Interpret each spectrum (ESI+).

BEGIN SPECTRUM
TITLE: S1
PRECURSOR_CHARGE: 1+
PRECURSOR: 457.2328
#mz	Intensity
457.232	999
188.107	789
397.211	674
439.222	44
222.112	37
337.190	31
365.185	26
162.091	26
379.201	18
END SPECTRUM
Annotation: Neutral formula C25H32N2O6 ([M+H]+); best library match Vindoline, SMILES CCC12C=CCN3CCC4(c5ccc(OC)cc5N(C)C4C(O)(C(=O)OC)C1OC(C)=O)C32. Belongs to Alkaloids and derivatives / Plumeran-type alkaloids. RT 5.4 min.
Annotated peaks: 162.091: C10H12NO+ | 188.107: C12H14NO+ | 222.112: C12H16NO3+ | 337.190: C21H25N2O2+ | 365.185: C22H25N2O3+ | 379.201: C23H27N2O3+ | 397.211: C23H29N2O4+ | 439.222: C25H31N2O5+ | 457.232: C25H33N2O6+ precursor

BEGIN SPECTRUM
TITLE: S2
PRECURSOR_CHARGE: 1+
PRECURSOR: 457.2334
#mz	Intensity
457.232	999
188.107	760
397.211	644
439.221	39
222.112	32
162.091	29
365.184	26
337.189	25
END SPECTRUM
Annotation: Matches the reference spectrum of Vindoline. Formula C25H32N2O6, ion [M+H]+, structure CCC12C=CCN3CCC4(c5ccc(OC)cc5N(C)C4C(O)(C(=O)OC)C1OC(C)=O)C32. (Plumeran-type alkaloids). RT 5.4 min.
Annotated peaks: 162.091: C10H12NO+ | 188.107: C12H14NO+ | 222.112: C12H16NO3+ | 397.211: C23H29N2O4+ | 457.232: C25H33N2O6+ precursor

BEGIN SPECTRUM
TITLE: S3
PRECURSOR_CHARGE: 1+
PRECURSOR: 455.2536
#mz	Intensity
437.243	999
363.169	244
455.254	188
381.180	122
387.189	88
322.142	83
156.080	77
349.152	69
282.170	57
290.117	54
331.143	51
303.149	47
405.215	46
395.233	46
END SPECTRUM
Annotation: Likely formula C26H34N2O5 ([M+H]+, ion C26H35N2O5+). (p = 0.94). RT 5.5 min.
Annotated peaks: 156.080: C11H10N+ | 282.170: C15H24NO4+ | 381.180: C22H25N2O4+ | 395.233: C24H31N2O3+ | 437.243: C26H33N2O4+ | 455.254: C26H35N2O5+ precursor

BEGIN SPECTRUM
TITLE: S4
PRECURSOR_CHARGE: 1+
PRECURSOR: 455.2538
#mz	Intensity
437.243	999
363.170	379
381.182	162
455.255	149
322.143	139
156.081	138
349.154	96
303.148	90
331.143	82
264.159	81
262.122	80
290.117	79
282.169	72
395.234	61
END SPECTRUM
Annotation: Likely formula C26H34N2O5 ([M+H]+, ion C26H35N2O5+). (p = 0.95). RT 5.5 min.
Annotated peaks: 156.081: C11H10N+ | 262.122: C18H16NO+ | 264.159: C15H22NO3+ | 322.143: C20H20NO3+ | 381.182: C22H25N2O4+ | 395.234: C24H31N2O3+ | 437.243: C26H33N2O4+ | 455.255: C26H35N2O5+ precursor

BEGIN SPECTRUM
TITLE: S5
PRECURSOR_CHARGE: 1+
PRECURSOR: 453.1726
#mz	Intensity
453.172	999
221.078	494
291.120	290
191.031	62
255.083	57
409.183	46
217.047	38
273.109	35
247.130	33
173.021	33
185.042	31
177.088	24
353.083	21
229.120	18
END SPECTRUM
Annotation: Likely formula C20H30O10 ([M+Na]+, ion C20H30NaO10+). (p = 0.98). RT 5.7 min.
Ranked candidates for C20H30O10 [M+Na]+: C=CC1C(OC2OC(CO)C(O)C(O)C2O)OC=C2C(=O)OC(OCCCC)CC21 18% | C=CC1C(OC2OC(CO)C(O)C(O)C2O)OC=C(C(=O)OCCCC)C1CC=O 10% | other 72%
Annotated peaks: 173.021: C8H6NaO3+ | 177.088: C9H14NaO2+ | 185.042: C6H10NaO5+ | 191.031: C8H8NaO4+ | 217.047: C10H10NaO4+ | 221.078: C10H14NaO4+ | 247.130: C13H20NaO3+ | 255.083: C10H16NaO6+ | 273.109: C14H18NaO4+ | 291.120: C14H20NaO5+ | 409.183: C19H30NaO8+ | 453.172: C20H30NaO10+ precursor

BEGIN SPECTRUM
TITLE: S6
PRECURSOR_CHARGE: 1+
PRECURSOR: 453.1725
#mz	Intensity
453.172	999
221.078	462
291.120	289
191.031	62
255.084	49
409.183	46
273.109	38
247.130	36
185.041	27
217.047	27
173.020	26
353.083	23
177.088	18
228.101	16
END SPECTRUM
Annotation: Likely formula C20H30O10 ([M+Na]+, ion C20H30NaO10+). (p = 0.98). RT 5.7 min.
Ranked candidates for C20H30O10 [M+Na]+: C=CC1C(OC2OC(CO)C(O)C(O)C2O)OC=C2C(=O)OC(OCCCC)CC21 18% | C=CC1C(OC2OC(CO)C(O)C(O)C2O)OC=C(C(=O)OCCCC)C1CC=O 10% | other 72%
Annotated peaks: 173.020: C8H6NaO3+ | 185.041: C6H10NaO5+ | 191.031: C8H8NaO4+ | 217.047: C10H10NaO4+ | 221.078: C10H14NaO4+ | 247.130: C13H20NaO3+ | 255.084: C10H16NaO6+ | 273.109: C14H18NaO4+ | 291.120: C14H20NaO5+ | 409.183: C19H30NaO8+ | 453.172: C20H30NaO10+ precursor

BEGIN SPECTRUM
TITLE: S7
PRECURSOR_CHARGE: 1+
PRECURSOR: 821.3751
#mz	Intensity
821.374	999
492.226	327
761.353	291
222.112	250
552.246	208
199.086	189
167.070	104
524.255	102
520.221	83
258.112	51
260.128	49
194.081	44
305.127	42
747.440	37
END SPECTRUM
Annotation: Likely formula C46H52N4O10 ([M+H]+, ion C46H53N4O10+). (p = 0.93). RT 5.7 min.
Annotated peaks: 167.070: C9H11O3+ | 194.081: C10H12NO3+ | 199.086: C12H11N2O+ | 222.112: C12H16NO3+ | 258.112: C15H16NO3+ | 260.128: C15H18NO3+ | 305.127: C19H17N2O2+ | 524.255: C32H34N3O4+ | 761.353: C44H49N4O8+ | 821.374: C46H53N4O10+ precursor

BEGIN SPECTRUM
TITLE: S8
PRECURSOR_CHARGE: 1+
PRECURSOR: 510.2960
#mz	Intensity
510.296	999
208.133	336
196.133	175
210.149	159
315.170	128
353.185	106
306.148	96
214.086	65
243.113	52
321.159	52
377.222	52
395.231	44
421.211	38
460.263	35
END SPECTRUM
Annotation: Ion formula C29H40N3O5+; adduct and structure open. Another ion of the same compound would help confirm this. (p = 0.96). RT 5.7 min.
Annotated peaks: 196.133: C11H18NO2+ | 208.133: C12H18NO2+ | 210.149: C12H20NO2+ | 214.086: C13H12NO2+ | 243.113: C14H15N2O2+ | 306.148: C20H20NO2+ | 315.170: C18H23N2O3+ | 321.159: C20H21N2O2+ | 353.185: C21H25N2O3+ | 377.222: C24H29N2O2+ | 421.211: C25H29N2O4+ | 510.296: C29H40N3O5+ precursor

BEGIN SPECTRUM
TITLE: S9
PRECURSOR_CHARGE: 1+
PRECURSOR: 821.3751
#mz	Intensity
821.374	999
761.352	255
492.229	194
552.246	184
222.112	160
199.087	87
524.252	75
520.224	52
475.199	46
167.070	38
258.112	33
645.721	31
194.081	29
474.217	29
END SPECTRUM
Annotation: Likely formula C46H52N4O10 ([M+H]+, ion C46H53N4O10+). (p = 0.93). RT 5.8 min.
Annotated peaks: 167.070: C9H11O3+ | 194.081: C10H12NO3+ | 199.087: C12H11N2O+ | 222.112: C12H16NO3+ | 258.112: C15H16NO3+ | 474.217: C31H28N3O2+ | 492.229: C31H30N3O3+ | 520.224: C32H30N3O4+ | 552.246: C30H36N2O8+• | 761.352: C44H49N4O8+ | 821.374: C46H53N4O10+ precursor

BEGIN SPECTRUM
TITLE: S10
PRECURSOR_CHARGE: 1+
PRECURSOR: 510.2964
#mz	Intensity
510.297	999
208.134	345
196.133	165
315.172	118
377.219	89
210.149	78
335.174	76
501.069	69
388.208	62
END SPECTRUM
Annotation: Ion formula C29H40N3O5+; adduct and structure open. Another ion of the same compound would help confirm this. (p = 0.96). RT 5.8 min.
Annotated peaks: 196.133: C11H18NO2+ | 208.134: C12H18NO2+ | 210.149: C12H20NO2+ | 315.172: C18H23N2O3+ | 335.174: C18H25NO5+• | 377.219: C21H31NO5+• | 510.297: C29H40N3O5+ precursor

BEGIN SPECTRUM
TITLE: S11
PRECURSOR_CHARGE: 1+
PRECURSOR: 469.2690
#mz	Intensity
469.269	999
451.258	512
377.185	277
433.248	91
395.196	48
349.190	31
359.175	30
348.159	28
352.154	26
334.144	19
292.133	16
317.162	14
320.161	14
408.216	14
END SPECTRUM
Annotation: Likely formula C27H36N2O5 ([M+H]+, ion C27H37N2O5+). (p = 0.99). RT 5.8 min.
Annotated peaks: 349.190: C22H25N2O2+ | 352.154: C21H22NO4+ | 395.196: C23H27N2O4+ | 433.248: C27H33N2O3+ | 451.258: C27H35N2O4+ | 469.269: C27H37N2O5+ precursor

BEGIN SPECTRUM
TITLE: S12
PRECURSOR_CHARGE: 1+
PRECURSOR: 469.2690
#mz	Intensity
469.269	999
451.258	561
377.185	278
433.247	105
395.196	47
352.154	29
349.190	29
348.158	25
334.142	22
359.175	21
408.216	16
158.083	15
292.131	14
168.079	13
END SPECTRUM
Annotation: Likely formula C27H36N2O5 ([M+H]+, ion C27H37N2O5+). (p = 0.99). RT 5.8 min.
Annotated peaks: 349.190: C22H25N2O2+ | 352.154: C21H22NO4+ | 395.196: C23H27N2O4+ | 433.247: C27H33N2O3+ | 451.258: C27H35N2O4+ | 469.269: C27H37N2O5+ precursor

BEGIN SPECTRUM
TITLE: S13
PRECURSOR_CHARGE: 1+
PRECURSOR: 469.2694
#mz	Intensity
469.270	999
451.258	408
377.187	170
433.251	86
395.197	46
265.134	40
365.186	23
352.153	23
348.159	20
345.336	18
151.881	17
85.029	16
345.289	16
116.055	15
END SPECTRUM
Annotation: Likely formula C27H36N2O5 ([M+H]+, ion C27H37N2O5+). (p = 0.96). RT 5.8 min.
Annotated peaks: 85.029: C4H5O2+ | 265.134: C17H17N2O+ | 365.186: C22H25N2O3+ | 395.197: C23H27N2O4+ | 433.251: C27H33N2O3+ | 451.258: C27H35N2O4+ | 469.270: C27H37N2O5+ precursor

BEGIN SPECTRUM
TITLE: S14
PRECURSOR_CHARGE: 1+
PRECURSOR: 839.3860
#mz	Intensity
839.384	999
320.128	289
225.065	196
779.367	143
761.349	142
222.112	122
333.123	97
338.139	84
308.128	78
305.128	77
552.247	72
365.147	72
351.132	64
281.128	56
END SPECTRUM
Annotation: Likely formula C46H54N4O11 ([M+H]+, ion C46H55N4O11+). (p = 0.94). RT 5.9 min.
Annotated peaks: 222.112: C12H16NO3+ | 225.065: C13H9N2O2+ | 281.128: C17H17N2O2+ | 305.128: C19H17N2O2+ | 308.128: C19H18NO3+ | 320.128: C20H18NO3+ | 333.123: C20H17N2O3+ | 338.139: C20H20NO4+ | 761.349: C41H51N3O11+• | 779.367: C44H51N4O9+ | 839.384: C46H55N4O11+ precursor

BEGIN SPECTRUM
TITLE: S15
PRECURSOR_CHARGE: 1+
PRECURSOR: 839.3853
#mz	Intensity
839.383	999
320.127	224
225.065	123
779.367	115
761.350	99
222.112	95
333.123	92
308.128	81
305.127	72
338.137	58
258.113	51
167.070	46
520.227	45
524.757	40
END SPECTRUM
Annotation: Likely formula C46H54N4O11 ([M+H]+, ion C46H55N4O11+). (p = 0.95). RT 5.9 min.
Annotated peaks: 167.070: C9H11O3+ | 222.112: C12H16NO3+ | 225.065: C13H9N2O2+ | 258.113: C15H16NO3+ | 305.127: C16H19NO5+• | 308.128: C19H18NO3+ | 333.123: C20H17N2O3+ | 520.227: C25H34N3O9+ | 761.350: C41H51N3O11+• | 779.367: C44H51N4O9+ | 839.383: C46H55N4O11+ precursor

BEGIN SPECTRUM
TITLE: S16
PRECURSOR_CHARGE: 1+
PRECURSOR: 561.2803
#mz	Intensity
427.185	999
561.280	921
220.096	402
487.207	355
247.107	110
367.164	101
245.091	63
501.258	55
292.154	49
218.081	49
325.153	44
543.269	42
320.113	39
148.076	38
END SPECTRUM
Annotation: Likely formula C29H40N2O9 ([M+H]+, ion C29H41N2O9+). (p = 0.95). RT 5.9 min.
Annotated peaks: 218.081: C12H12NO3+ | 220.096: C12H14NO3+ | 245.091: C13H13N2O3+ | 247.107: C13H15N2O3+ | 292.154: C16H22NO4+ | 367.164: C21H23N2O4+ | 427.185: C23H27N2O6+ | 487.207: C25H31N2O8+ | 501.258: C27H37N2O7+ | 543.269: C29H39N2O8+ | 561.280: C29H41N2O9+ precursor

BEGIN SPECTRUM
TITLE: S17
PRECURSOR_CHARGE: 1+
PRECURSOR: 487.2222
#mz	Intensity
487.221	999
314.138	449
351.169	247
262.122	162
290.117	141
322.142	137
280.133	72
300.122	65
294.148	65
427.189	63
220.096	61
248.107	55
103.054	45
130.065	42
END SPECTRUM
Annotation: Ion formula C29H31N2O5+; adduct and structure open. (p = 0.94). RT 5.9 min.
Annotated peaks: 103.054: C8H7+ | 130.065: C9H8N+ | 248.107: C17H14NO+ | 262.122: C18H16NO+ | 280.133: C18H18NO2+ | 290.117: C19H16NO2+ | 294.148: C19H20NO2+ | 300.122: C17H18NO4+ | 314.138: C18H20NO4+ | 351.169: C21H23N2O3+ | 427.189: C28H27O4+ | 487.221: C29H31N2O5+ precursor

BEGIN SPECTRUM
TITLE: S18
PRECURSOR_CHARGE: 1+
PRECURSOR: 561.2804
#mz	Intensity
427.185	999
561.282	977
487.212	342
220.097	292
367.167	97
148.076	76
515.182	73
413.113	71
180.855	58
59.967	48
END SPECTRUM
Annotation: Likely formula C29H40N2O9 ([M+H]+, ion C29H41N2O9+). (p = 0.93). RT 5.9 min.
Annotated peaks: 148.076: C9H10NO+ | 220.097: C12H14NO3+ | 367.167: C21H23N2O4+ | 427.185: C23H27N2O6+ | 561.282: C29H41N2O9+ precursor

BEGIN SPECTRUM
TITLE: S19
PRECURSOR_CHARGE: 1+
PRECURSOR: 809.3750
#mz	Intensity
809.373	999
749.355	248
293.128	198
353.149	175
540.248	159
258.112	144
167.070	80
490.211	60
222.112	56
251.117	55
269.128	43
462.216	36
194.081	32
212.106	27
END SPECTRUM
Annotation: Likely formula C45H52N4O10 ([M+H]+, ion C45H53N4O10+). (p = 0.90). RT 6.0 min.
Annotated peaks: 167.070: C9H11O3+ | 194.081: C10H12NO3+ | 212.106: C12H12N4+• | 222.112: C12H16NO3+ | 251.117: C13H17NO4+• | 258.112: C15H16NO3+ | 269.128: C16H17N2O2+ | 293.128: C18H17N2O2+ | 353.149: C20H21N2O4+ | 490.211: C31H28N3O3+ | 540.248: C32H34N3O5+ | 749.355: C43H49N4O8+ | 809.373: C45H53N4O10+ precursor

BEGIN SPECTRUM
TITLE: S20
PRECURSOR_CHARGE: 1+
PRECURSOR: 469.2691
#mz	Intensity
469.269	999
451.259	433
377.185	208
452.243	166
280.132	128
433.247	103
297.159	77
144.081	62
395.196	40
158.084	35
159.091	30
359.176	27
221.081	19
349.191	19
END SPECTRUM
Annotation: Likely formula C27H36N2O5 ([M+H]+, ion C27H37N2O5+). (p = 0.95). RT 6.0 min.
Annotated peaks: 144.081: C10H10N+ | 159.091: C10H11N2+ | 221.081: C12H13O4+ | 280.132: C18H18NO2+ | 297.159: C18H21N2O2+ | 349.191: C22H25N2O2+ | 395.196: C23H27N2O4+ | 433.247: C27H33N2O3+ | 451.259: C27H35N2O4+ | 452.243: C27H34NO5+ | 469.269: C27H37N2O5+ precursor

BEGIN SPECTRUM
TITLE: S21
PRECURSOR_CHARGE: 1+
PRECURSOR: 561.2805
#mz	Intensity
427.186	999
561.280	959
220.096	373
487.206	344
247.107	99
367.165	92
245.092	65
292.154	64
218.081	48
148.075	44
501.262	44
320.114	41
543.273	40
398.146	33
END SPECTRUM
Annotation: Likely formula C29H40N2O9 ([M+H]+, ion C29H41N2O9+). (p = 0.95). RT 6.0 min.
Annotated peaks: 148.075: C9H10NO+ | 218.081: C12H12NO3+ | 220.096: C12H14NO3+ | 245.092: C13H13N2O3+ | 247.107: C13H15N2O3+ | 292.154: C16H22NO4+ | 320.114: C16H18NO6+ | 367.165: C21H23N2O4+ | 427.186: C23H27N2O6+ | 487.206: C25H31N2O8+ | 501.262: C27H37N2O7+ | 561.280: C29H41N2O9+ precursor

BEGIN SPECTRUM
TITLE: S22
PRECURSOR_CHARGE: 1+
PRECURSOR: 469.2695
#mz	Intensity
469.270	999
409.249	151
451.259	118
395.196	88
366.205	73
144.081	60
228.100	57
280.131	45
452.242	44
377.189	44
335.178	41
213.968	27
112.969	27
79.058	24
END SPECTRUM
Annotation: Ion formula C27H37N2O5+; adduct and structure open. (p = 0.96). RT 6.0 min.
Annotated peaks: 144.081: C10H10N+ | 228.100: C11H16O5+• | 280.131: C15H20O5+• | 366.205: C23H28NO3+ | 395.196: C23H27N2O4+ | 409.249: C25H33N2O3+ | 451.259: C27H35N2O4+ | 452.242: C27H34NO5+ | 469.270: C27H37N2O5+ precursor

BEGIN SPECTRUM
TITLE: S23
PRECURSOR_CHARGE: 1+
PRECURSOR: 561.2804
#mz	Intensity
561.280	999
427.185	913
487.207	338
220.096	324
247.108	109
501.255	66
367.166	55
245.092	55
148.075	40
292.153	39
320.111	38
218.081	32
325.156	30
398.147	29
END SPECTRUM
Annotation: Likely formula C29H40N2O9 ([M+H]+, ion C29H41N2O9+). (p = 0.95). RT 6.0 min.
Annotated peaks: 148.075: C9H10NO+ | 220.096: C12H14NO3+ | 245.092: C13H13N2O3+ | 247.108: C13H15N2O3+ | 292.153: C16H22NO4+ | 367.166: C21H23N2O4+ | 427.185: C23H27N2O6+ | 487.207: C25H31N2O8+ | 561.280: C29H41N2O9+ precursor

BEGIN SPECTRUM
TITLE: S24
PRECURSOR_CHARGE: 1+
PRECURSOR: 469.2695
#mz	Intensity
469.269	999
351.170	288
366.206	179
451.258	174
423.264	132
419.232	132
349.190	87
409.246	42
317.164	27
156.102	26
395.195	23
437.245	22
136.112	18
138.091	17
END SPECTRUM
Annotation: Likely formula C27H36N2O5 ([M+H]+, ion C27H37N2O5+). (p = 0.86). RT 6.1 min.
Annotated peaks: 136.112: C9H14N+ | 138.091: C8H12NO+ | 156.102: C8H14NO2+ | 349.190: C22H25N2O2+ | 351.170: C21H23N2O3+ | 366.206: C23H28NO3+ | 395.195: C23H27N2O4+ | 419.232: C26H31N2O3+ | 423.264: C26H35N2O3+ | 437.245: C26H33N2O4+ | 451.258: C27H35N2O4+ | 469.269: C27H37N2O5+ precursor

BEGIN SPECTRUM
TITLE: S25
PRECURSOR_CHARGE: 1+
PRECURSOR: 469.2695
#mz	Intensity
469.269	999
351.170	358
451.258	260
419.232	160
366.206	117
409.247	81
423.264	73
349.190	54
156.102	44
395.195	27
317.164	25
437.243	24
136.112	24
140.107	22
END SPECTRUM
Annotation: Likely formula C27H36N2O5 ([M+H]+, ion C27H37N2O5+). (p = 0.85). RT 6.1 min.
Annotated peaks: 136.112: C9H14N+ | 140.107: C8H14NO+ | 156.102: C8H14NO2+ | 349.190: C22H25N2O2+ | 351.170: C21H23N2O3+ | 366.206: C23H28NO3+ | 409.247: C25H33N2O3+ | 419.232: C26H31N2O3+ | 423.264: C26H35N2O3+ | 437.243: C26H33N2O4+ | 451.258: C27H35N2O4+ | 469.269: C27H37N2O5+ precursor

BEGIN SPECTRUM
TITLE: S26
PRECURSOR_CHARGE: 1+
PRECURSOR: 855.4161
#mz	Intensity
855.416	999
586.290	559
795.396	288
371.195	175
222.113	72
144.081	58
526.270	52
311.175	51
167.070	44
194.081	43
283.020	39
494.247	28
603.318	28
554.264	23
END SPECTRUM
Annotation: Likely formula C47H58N4O11 ([M+H]+, ion C47H59N4O11+). (p = 0.98). RT 6.1 min.
Annotated peaks: 144.081: C10H10N+ | 167.070: C9H11O3+ | 194.081: C10H12NO3+ | 222.113: C12H16NO3+ | 283.020: C10H7N2O8+ | 311.175: C19H23N2O2+ | 371.195: C21H27N2O4+ | 526.270: C32H36N3O4+ | 554.264: C33H36N3O5+ | 586.290: C34H40N3O6+ | 795.396: C45H55N4O9+ | 855.416: C47H59N4O11+ precursor

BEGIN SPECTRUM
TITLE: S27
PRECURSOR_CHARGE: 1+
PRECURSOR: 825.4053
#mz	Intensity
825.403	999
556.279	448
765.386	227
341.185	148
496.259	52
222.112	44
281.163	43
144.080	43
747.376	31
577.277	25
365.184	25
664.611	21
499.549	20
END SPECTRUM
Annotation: [M+H]+ of C46H56N4O10; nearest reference CCC(=O)CC1CN(C=O)CCc2c([nH]c3ccccc23)C(C(=O)OC)(c2cc3c(cc2OC)N(C)C2C(O)(C(=O)OC)C(OC(C)=O)C4(CC)C=CCN5CCC32C54)C1, or a close isomer. Class: Plumeran-type alkaloids. RT 6.2 min.
Annotated peaks: 144.080: C10H10N+ | 341.185: C20H25N2O3+ | 496.259: C31H34N3O3+ | 556.279: C33H38N3O5+ | 747.376: C44H51N4O7+ | 765.386: C44H53N4O8+ | 825.403: C46H57N4O10+ precursor

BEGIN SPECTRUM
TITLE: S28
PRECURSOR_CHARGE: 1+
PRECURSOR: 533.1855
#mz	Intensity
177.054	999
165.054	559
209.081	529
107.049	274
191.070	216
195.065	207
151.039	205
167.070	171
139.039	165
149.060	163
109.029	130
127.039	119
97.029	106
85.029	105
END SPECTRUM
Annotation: Ion formula C23H33O14+; adduct and structure open. (p = 0.97). RT 6.3 min.
Annotated peaks: 85.029: C4H5O2+ | 97.029: C5H5O2+ | 107.049: C7H7O+ | 109.029: C6H5O2+ | 127.039: C6H7O3+ | 139.039: C7H7O3+ | 149.060: C9H9O2+ | 151.039: C8H7O3+ | 165.054: C9H9O3+ | 167.070: C9H11O3+ | 177.054: C10H9O3+ | 191.070: C11H11O3+ | 195.065: C10H11O4+ | 209.081: C11H13O4+

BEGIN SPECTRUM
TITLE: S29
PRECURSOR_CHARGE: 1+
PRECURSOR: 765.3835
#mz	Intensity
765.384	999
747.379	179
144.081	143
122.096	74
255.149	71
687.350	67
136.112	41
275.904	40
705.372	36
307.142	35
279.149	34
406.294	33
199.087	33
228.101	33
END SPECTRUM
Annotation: Likely formula C44H52N4O8 ([M+H]+, ion C44H53N4O8+). (p = 0.94). RT 6.5 min.
Ranked candidates for C44H52N4O8 [M+H]+: CCC1=CN(C=O)CCc2c([nH]c3ccccc23)C(C(=O)OC)(c2cc3c(cc2OC)N(C)C2C(O)(C(=O)OC)CC4(CC)C=CCN5CCC32C54)CC(=O)C1 (in silico) 9% | CCC12C=CCN3CCC4(c5cc(C6(C(=O)OC)CC7C=C(C)CN(Cc8c6[nH]c6ccccc86)C7)c(OC)cc5N(C)C4C(O)(C(=O)OC)C1OC(C)=O)C32 5% | other 86%
Annotated peaks: 122.096: C8H12N+ | 136.112: C9H14N+ | 144.081: C10H10N+ | 199.087: C12H11N2O+ | 255.149: C16H19N2O+ | 279.149: C18H19N2O+ | 307.142: C16H21NO5+• | 687.350: C39H49N3O8+• | 747.379: C44H51N4O7+ | 765.384: C44H53N4O8+ precursor

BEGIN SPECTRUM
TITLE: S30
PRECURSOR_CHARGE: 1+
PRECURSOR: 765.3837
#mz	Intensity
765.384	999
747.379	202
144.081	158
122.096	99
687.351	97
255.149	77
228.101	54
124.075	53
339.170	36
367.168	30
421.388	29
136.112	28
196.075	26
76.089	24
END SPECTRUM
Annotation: Likely formula C44H52N4O8 ([M+H]+, ion C44H53N4O8+). (p = 0.96). RT 6.5 min.
Ranked candidates for C44H52N4O8 [M+H]+: CCC1=CN(C=O)CCc2c([nH]c3ccccc23)C(C(=O)OC)(c2cc3c(cc2OC)N(C)C2C(O)(C(=O)OC)CC4(CC)C=CCN5CCC32C54)CC(=O)C1 (in silico) 9% | CCC12C=CCN3CCC4(c5cc(C6(C(=O)OC)CC7C=C(C)CN(Cc8c6[nH]c6ccccc86)C7)c(OC)cc5N(C)C4C(O)(C(=O)OC)C1OC(C)=O)C32 5% | other 86%
Annotated peaks: 122.096: C8H12N+ | 124.075: C7H10NO+ | 136.112: C9H14N+ | 144.081: C10H10N+ | 196.075: C13H10NO+ | 228.101: C14H14NO2+ | 255.149: C16H19N2O+ | 339.170: C20H23N2O3+ | 687.351: C39H49N3O8+• | 747.379: C44H51N4O7+ | 765.384: C44H53N4O8+ precursor

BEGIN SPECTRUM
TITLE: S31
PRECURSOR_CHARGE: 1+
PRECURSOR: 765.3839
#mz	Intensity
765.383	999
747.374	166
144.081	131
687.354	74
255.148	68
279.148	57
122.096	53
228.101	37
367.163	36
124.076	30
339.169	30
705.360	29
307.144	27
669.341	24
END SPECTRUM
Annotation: Likely formula C44H52N4O8 ([M+H]+, ion C44H53N4O8+). (p = 0.97). RT 6.5 min.
Ranked candidates for C44H52N4O8 [M+H]+: CCC1=CN(C=O)CCc2c([nH]c3ccccc23)C(C(=O)OC)(c2cc3c(cc2OC)N(C)C2C(O)(C(=O)OC)CC4(CC)C=CCN5CCC32C54)CC(=O)C1 (in silico) 9% | CCC12C=CCN3CCC4(c5cc(C6(C(=O)OC)CC7C=C(C)CN(Cc8c6[nH]c6ccccc86)C7)c(OC)cc5N(C)C4C(O)(C(=O)OC)C1OC(C)=O)C32 5% | other 86%
Annotated peaks: 122.096: C8H12N+ | 124.076: C7H10NO+ | 144.081: C10H10N+ | 255.148: C16H19N2O+ | 279.148: C18H19N2O+ | 307.144: C19H19N2O2+ | 339.169: C17H25NO6+• | 687.354: C42H47N4O5+ | 747.374: C44H51N4O7+ | 765.383: C44H53N4O8+ precursor

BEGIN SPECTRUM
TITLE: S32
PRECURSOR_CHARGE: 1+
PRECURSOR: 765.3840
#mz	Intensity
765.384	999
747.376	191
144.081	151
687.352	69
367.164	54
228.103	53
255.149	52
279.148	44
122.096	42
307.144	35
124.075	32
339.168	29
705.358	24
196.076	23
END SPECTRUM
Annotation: Likely formula C44H52N4O8 ([M+H]+, ion C44H53N4O8+). (p = 0.97). RT 6.5 min.
Ranked candidates for C44H52N4O8 [M+H]+: CCC1=CN(C=O)CCc2c([nH]c3ccccc23)C(C(=O)OC)(c2cc3c(cc2OC)N(C)C2C(O)(C(=O)OC)CC4(CC)C=CCN5CCC32C54)CC(=O)C1 (in silico) 9% | CCC12C=CCN3CCC4(c5cc(C6(C(=O)OC)CC7C=C(C)CN(Cc8c6[nH]c6ccccc86)C7)c(OC)cc5N(C)C4C(O)(C(=O)OC)C1OC(C)=O)C32 5% | other 86%
Annotated peaks: 122.096: C8H12N+ | 124.075: C7H10NO+ | 144.081: C10H10N+ | 196.076: C13H10NO+ | 228.103: C14H14NO2+ | 255.149: C16H19N2O+ | 279.148: C18H19N2O+ | 307.144: C19H19N2O2+ | 367.164: C21H23N2O4+ | 747.376: C44H51N4O7+ | 765.384: C44H53N4O8+ precursor

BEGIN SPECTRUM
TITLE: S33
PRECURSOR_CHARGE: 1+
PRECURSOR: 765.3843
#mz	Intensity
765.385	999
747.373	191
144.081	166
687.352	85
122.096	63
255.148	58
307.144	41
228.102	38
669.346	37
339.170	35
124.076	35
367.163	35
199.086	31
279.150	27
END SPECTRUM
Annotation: Likely formula C44H52N4O8 ([M+H]+, ion C44H53N4O8+). (p = 0.98). RT 6.5 min.
Ranked candidates for C44H52N4O8 [M+H]+: CCC1=CN(C=O)CCc2c([nH]c3ccccc23)C(C(=O)OC)(c2cc3c(cc2OC)N(C)C2C(O)(C(=O)OC)CC4(CC)C=CCN5CCC32C54)CC(=O)C1 (in silico) 9% | CCC12C=CCN3CCC4(c5cc(C6(C(=O)OC)CC7C=C(C)CN(Cc8c6[nH]c6ccccc86)C7)c(OC)cc5N(C)C4C(O)(C(=O)OC)C1OC(C)=O)C32 5% | other 86%
Annotated peaks: 122.096: C8H12N+ | 124.076: C7H10NO+ | 144.081: C10H10N+ | 199.086: C12H11N2O+ | 228.102: C14H14NO2+ | 255.148: C16H19N2O+ | 279.150: C18H19N2O+ | 307.144: C19H19N2O2+ | 339.170: C20H23N2O3+ | 367.163: C16H23N4O6+ | 747.373: C44H51N4O7+ | 765.385: C44H53N4O8+ precursor

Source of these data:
Organism or sample type: Catharanthus roseus
MS platform: Orbitrap Fusion
Sample: material: leaf; setting: botanical garden, adult live plants
Data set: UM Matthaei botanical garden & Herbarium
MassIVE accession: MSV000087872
